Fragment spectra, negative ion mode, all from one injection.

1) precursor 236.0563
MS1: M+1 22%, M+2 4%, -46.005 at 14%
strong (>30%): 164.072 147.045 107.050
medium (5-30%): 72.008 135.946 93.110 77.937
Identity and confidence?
Assigned ions: 164.072 C9H10NO2-, 147.045 C9H7O2-, 107.050 C7H7O-, 72.008 C2H2NO2-. Composition C11H10NO5-; not identified further. Class: Carboxylic acids and derivatives. (p = 1.00). Eluted at 8.6 min. CE 40.

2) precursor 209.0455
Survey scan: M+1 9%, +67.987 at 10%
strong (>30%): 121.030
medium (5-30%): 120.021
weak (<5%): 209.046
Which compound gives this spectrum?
Likely formula C10H10O5 ([M-H]-, ion C10H9O5-). (p = 0.87). Eluted at 8.7 min. CE 40.

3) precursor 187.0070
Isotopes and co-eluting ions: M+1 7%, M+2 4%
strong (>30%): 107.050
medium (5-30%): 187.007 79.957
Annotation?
Composition C7H7O4S-; not identified further. Class: Organic sulfuric acids and derivatives. (p = 1.00). Eluted at 8.7 min. CE 40.

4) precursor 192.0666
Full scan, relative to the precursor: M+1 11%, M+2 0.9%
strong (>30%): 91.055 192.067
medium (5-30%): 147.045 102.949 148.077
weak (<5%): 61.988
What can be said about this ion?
Assigned ions: 148.077 C9H10NO-, 147.045 C9H7O2-, 91.055 C7H7-. Likely formula C10H11NO3 ([M-H]-, ion C10H10NO3-). Class: Carboxylic acids and derivatives. (p = 0.97). Eluted at 8.7 min. CE 40.
Possible structures for C10H11NO3 [M-H]- (probability): N-Formyl-phenylalanine, O=CNC(Cc1ccccc1)C(=O)O: 38%; (1-formamido-2-phenylethyl) formate, O=CNC(Cc1ccccc1)OC=O: 10%; not listed: 52%

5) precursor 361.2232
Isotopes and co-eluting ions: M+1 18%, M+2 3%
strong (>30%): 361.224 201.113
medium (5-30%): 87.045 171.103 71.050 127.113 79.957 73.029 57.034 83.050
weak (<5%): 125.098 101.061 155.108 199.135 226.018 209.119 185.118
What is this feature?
Fragment formulas: 201.113 C10H17O4-, 171.103 C9H15O3-, 127.113 C8H15O-, 87.045 C4H7O2-, 73.029 C3H5O2-, 71.050 C4H7O-. Likely formula C18H34O7 ([M-H]-, ion C18H33O7-). (p = 0.97). Eluted at 8.7 min. CE 40.

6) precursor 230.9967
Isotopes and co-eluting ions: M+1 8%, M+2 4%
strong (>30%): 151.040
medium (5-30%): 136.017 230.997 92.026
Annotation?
Likely formula C8H8O6S ([M-H]-, ion C8H7O6S-). (p = 1.00). Eluted at 8.8 min. CE 40.
Possible structures for C8H8O6S [M-H]- (probability): methyl-4-hydroxybenzoate O-sulfate, COC(=O)c1ccc(OS(=O)(=O)O)cc1: 49%; Vanillin-4-sulfate, COc1cc(C=O)ccc1OS(=O)(=O)O: 4%; COC(=O)c1cccc(OS(=O)(=O)O)c1 (in silico): 3%; not listed: 44%

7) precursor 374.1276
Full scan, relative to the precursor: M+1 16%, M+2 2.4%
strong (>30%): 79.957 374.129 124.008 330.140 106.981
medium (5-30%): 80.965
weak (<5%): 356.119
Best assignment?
Peaks explained: 124.008 C2H6NO3S-, 106.981 C2H3O3S-, 80.965 HO3S-. Likely formula C16H25NO7S ([M-H]-, ion C16H24NO7S-). Class: Fatty Acyls. (p = 0.97). Eluted at 8.9 min. CE 40.

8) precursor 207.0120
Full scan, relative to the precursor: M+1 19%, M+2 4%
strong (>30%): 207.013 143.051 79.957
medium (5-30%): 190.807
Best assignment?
Likely formula C10H8O3S ([M-H]-, ion C10H7O3S-). (p = 0.96). Eluted at 8.9 min. CE 40.
Possible structures for C10H8O3S [M-H]- (probability): 1-naphthalenesulfonate, O=S(=O)(O)c1cccc2ccccc12: 30%; 2-Naphthalenesulfonic acid, O=S(=O)(O)c1ccc2ccccc2c1: 30%; azulene-6-sulfonic acid, O=S(=O)(O)c1ccc2cccc-2cc1: 3%; not listed: 37%

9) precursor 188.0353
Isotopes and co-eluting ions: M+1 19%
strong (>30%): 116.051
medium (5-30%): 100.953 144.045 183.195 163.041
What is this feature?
Main product ions: 144.045 C9H6NO-, 116.051 C8H6N-. Likely formula C10H7NO3 ([M-H]-, ion C10H6NO3-). (p = 0.98). Eluted at 8.9 min. CE 40.
Possible structures for C10H7NO3 [M-H]- (probability): 3-Indoleglyoxylic acid, O=C(O)C(=O)c1c[nH]c2ccccc12: 37%; O=C(O)c1cc2ccccc2[nH]c1=O: 10%; not listed: 53%

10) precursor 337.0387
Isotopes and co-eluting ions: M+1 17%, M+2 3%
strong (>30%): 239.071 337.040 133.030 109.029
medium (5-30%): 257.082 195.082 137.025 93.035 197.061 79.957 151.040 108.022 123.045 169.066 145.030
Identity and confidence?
Peaks explained: 257.082 C15H13O4-, 239.071 C15H11O3-, 133.030 C8H5O2-, 109.029 C6H5O2-. Likely formula C15H14O7S ([M-H]-, ion C15H13O7S-). (p = 0.99). Eluted at 8.9 min. CE 40.

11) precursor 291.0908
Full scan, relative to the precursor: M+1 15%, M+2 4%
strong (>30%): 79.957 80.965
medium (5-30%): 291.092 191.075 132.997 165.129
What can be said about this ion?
Assigned ions: 191.075 C8H15O3S-, 165.129 C11H17O-, 132.997 C4H5O3S-, 80.965 HO3S-. Likely formula C12H20O6S ([M-H]-, ion C12H19O6S-). (p = 0.99). Eluted at 9.0 min. CE 40.

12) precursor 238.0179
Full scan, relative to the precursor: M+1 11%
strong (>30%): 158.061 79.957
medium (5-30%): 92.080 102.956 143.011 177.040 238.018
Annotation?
Likely formula C10H9NO4S ([M-H]-, ion C10H8NO4S-). Class: Naphthalenes. (p = 0.95). Eluted at 9.0 min. CE 40.
Possible structures for C10H9NO4S [M-H]- (probability): Nc1c(O)cc(S(=O)(=O)O)c2ccccc12: 49%; not listed: 51%

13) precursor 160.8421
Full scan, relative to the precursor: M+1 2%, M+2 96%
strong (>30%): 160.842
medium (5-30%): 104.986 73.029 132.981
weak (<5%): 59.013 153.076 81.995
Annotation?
Not annotated. Eluted at 9.1 min. CE 40.

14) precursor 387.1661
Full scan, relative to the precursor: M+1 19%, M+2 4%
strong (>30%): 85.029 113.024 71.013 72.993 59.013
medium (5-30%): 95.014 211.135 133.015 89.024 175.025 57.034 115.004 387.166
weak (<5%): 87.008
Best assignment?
Peaks explained: 113.024 C5H5O3-, 85.029 C4H5O2-. Likely formula C18H28O9 ([M-H]-, ion C18H27O9-). (p = 0.95). Eluted at 9.1 min. CE 40.

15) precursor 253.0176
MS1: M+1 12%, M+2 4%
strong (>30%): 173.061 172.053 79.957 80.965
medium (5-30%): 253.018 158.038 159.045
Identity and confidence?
Main product ions: 173.061 C11H9O2-, 159.045 C10H7O2-, 80.965 HO3S-. Composition C11H9O5S-; not identified further. Class: Naphthalenes. (p = 0.99). Eluted at 9.1 min. CE 40.

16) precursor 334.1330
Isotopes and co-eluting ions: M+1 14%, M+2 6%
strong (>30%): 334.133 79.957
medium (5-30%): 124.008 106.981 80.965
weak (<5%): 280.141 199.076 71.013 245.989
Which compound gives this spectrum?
Assigned ions: 199.076 C13H11O2-, 124.008 C2H6NO3S-, 106.981 C2H3O3S-, 80.965 HO3S-, 71.013 C3H3O2-. Likely formula C14H25NO6S ([M-H]-, ion C14H24NO6S-). (p = 0.71). Eluted at 9.1 min. CE 40.

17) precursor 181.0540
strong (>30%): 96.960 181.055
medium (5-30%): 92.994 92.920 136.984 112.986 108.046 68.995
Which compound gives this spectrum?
Likely formula C6H14O4S ([M-H]-, ion C6H13O4S-). Class: Organic sulfuric acids and derivatives. (p = 0.99). Eluted at 9.2 min. CE 40.
Possible structures for C6H14O4S [M-H]- (probability): hexyl hydrogen sulfate, CCCCCCOS(=O)(=O)O: 24%; not listed: 76%

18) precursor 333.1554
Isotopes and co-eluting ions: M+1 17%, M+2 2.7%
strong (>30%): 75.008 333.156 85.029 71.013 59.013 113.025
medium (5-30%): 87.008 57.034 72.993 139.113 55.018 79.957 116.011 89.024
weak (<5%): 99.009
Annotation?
Peaks explained: 85.029 C4H5O2-, 75.008 C2H3O3-, 71.013 C3H3O2-. Likely formula C15H26O8 ([M-H]-, ion C15H25O8-). (p = 0.97). Eluted at 9.2 min. CE 40.

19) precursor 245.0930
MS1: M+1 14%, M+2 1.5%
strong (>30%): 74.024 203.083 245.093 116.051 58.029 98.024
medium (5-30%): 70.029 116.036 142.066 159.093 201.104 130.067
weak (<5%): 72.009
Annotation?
C13H14N2O3, seen as [M-H]-. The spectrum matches N-Acetyltryptophan, CC(=O)NC(Cc1c[nH]c2ccccc12)C(=O)O (MSI level 2). No standard was run, so an isomer is possible. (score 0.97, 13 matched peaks). Eluted at 9.2 min. CE 40.

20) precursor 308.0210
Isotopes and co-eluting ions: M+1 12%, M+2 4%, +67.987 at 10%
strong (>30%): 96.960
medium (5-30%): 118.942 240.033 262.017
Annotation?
Composition C11H11NNaO6S-; not identified further. Class: Indoles and derivatives. This ion alone may not settle the call. (p = 0.93). Eluted at 9.2 min. CE 40.

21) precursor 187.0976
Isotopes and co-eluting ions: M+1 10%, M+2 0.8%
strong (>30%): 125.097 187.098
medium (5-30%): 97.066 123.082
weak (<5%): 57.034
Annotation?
Fragments: 125.097 C8H13O-, 123.082 C8H11O-, 97.066 C6H9O-, 57.034 C3H5O-. Azelaic acid, C9H16O4, [M-H]-, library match (level 2). SMILES O=C(O)CCCCCCCC(=O)O In shorthand, FA 9:1;O2. Class: Lipids and lipid-like molecules > Fatty Acyls. Eluted at 9.2 min. CE 40.

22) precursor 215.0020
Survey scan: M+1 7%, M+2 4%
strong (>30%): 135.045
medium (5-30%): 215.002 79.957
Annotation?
Likely formula C8H8O5S ([M-H]-, ion C8H7O5S-). (p = 1.00). Eluted at 9.3 min. CE 40.
Possible structures for C8H8O5S [M-H]- (probability): (5-ethenyl-2-hydroxyphenyl)oxidanesulfonic acid, C=Cc1ccc(O)c(OS(=O)(=O)O)c1: 21%; (4-ethenyl-2-hydroxyphenyl) hydrogen sulfate, C=Cc1ccc(OS(=O)(=O)O)c(O)c1 (in silico): 4%; not listed: 75%

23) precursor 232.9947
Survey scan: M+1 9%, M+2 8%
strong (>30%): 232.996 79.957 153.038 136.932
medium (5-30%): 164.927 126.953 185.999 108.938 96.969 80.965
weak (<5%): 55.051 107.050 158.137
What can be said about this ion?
Fragments: 153.038 C8H9OS-, 126.953 CH3O3S2-. Likely formula C8H10O4S2 ([M-H]-, ion C8H9O4S2-). (p = 0.99). Eluted at 9.3 min. CE 40.
Possible structures for C8H10O4S2 [M-H]- (probability): O=S(=O)(O)Oc1ccc(CCS)cc1 (in silico): 5%; CSCc1ccc(OS(=O)(=O)O)cc1 (in silico): 3%; CSCc1ccccc1OS(=O)(=O)O (in silico): 3%; not listed: 89%

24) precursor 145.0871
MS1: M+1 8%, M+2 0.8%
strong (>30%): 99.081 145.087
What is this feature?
Composition C7H13O3-; not identified further. (p = 0.99). Eluted at 9.3 min. CE 40.

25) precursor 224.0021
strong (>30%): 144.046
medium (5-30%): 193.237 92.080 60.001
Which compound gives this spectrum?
Likely formula C9H7NO4S ([M-H]-, ion C9H6NO4S-). (p = 0.91). Eluted at 9.3 min. CE 40.
Possible structures for C9H7NO4S [M-H]- (probability): 8-hydroxyquinoline-5-sulfonic acid, O=S(=O)(O)c1ccc(O)c2ncccc12: 28%; not listed: 72%

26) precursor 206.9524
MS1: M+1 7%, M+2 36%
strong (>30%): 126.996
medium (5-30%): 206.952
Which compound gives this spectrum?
Likely formula C6H5ClO4S ([M-H]-, ion C6H4ClO4S-). (p = 0.92). Eluted at 9.3 min. CE 40.

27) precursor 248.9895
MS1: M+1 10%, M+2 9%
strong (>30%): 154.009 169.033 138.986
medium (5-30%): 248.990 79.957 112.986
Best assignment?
Likely formula C8H10O5S2 ([M-H]-, ion C8H9O5S2-). Class: Organic sulfuric acids and derivatives. (p = 1.00). Eluted at 9.3 min. CE 40.

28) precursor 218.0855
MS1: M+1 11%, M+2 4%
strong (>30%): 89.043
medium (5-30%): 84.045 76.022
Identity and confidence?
Fragments: 89.043 C4H9S-, 84.045 C4H6NO-, 76.022 C2H6NS-. Likely formula C9H17NO3S ([M-H]-, ion C9H16NO3S-). Class: Carboxylic acids and derivatives. (p = 1.00). Eluted at 9.4 min. CE 40.

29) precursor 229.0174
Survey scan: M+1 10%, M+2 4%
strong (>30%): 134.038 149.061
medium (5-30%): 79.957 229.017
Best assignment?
Composition C9H9O5S-; not identified further. Class: Organic sulfuric acids and derivatives. (p = 1.00). Eluted at 9.4 min. CE 40.

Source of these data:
Species: Canis lupus familiaris
Mass spectrometer: Thermo Q Exactive Orbitrap
Material: serum
Sample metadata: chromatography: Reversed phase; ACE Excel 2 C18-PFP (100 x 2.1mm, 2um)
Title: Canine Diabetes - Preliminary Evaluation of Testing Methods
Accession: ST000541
